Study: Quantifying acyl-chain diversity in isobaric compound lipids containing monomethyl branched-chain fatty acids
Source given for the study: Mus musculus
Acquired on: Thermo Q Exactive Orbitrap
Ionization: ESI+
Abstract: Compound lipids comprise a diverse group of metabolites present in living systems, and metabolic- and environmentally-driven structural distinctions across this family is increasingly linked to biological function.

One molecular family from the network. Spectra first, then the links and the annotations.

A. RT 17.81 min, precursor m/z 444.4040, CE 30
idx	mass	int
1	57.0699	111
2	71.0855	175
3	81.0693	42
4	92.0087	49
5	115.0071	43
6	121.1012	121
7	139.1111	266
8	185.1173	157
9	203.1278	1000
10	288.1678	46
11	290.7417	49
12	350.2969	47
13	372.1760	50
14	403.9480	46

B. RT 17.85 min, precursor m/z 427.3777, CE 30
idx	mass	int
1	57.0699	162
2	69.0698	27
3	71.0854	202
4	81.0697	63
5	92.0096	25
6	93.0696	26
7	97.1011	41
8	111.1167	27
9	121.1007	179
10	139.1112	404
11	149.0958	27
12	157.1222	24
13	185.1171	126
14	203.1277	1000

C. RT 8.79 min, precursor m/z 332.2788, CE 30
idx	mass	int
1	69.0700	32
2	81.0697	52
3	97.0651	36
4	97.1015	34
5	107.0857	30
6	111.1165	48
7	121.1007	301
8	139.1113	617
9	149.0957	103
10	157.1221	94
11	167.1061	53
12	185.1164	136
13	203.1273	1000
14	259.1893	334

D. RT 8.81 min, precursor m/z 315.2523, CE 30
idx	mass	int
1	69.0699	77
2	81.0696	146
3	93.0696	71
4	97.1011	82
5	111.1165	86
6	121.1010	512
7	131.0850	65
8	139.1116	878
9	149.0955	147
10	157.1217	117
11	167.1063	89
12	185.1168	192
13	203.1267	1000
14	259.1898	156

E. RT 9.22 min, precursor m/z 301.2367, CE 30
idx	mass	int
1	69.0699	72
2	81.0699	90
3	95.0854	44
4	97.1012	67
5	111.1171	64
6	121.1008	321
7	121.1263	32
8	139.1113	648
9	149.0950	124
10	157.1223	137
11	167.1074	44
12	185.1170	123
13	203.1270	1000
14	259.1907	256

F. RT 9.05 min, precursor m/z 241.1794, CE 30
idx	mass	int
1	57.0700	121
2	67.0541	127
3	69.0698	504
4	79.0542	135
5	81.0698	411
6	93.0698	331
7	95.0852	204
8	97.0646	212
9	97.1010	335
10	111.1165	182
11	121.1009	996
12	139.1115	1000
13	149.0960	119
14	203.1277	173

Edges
C = E +CH5N (31.0421)
C = D +H3N (17.0265)
A = C +C8H16 (112.1252)
E = F +C3H8O (60.0573)
B = D +C8H16 (112.1254)

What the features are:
C: Dibutyl sebacate, CCCCOC(=O)CCCCCCCCC(=O)OCCCC; C18H34O4, [M+NH4]+. No standard was run. Likely class: Fatty Acyls.
E: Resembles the [M+H]+ spectrum of Dibutyl sebacate (CCCCOC(=O)CCCCCCCCC(=O)OCCCC, m/z 315.2530); the precursor differs by -CH2. 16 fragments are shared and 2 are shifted. So [M+H]+ of C17H32O4. Suggests one CH2 fewer (demethylated form or lower homolog). The link is tentative.
D: Level 2: Dibutyl sebacate | C18H34O4 | [M+H]+ | CCCCOC(=O)CCCCCCCCC(=O)OCCCC. Belongs to Fatty Acyls.
A: Composition C26H54NO4+; not identified further. Likely class: Fatty Acyls.
F: Composition C14H25O3+; not identified further. Likely class: Fatty Acyls.
B: Likely formula C26H50O4 ([M+H]+, ion C26H51O4+). Likely class: Fatty Acyls.
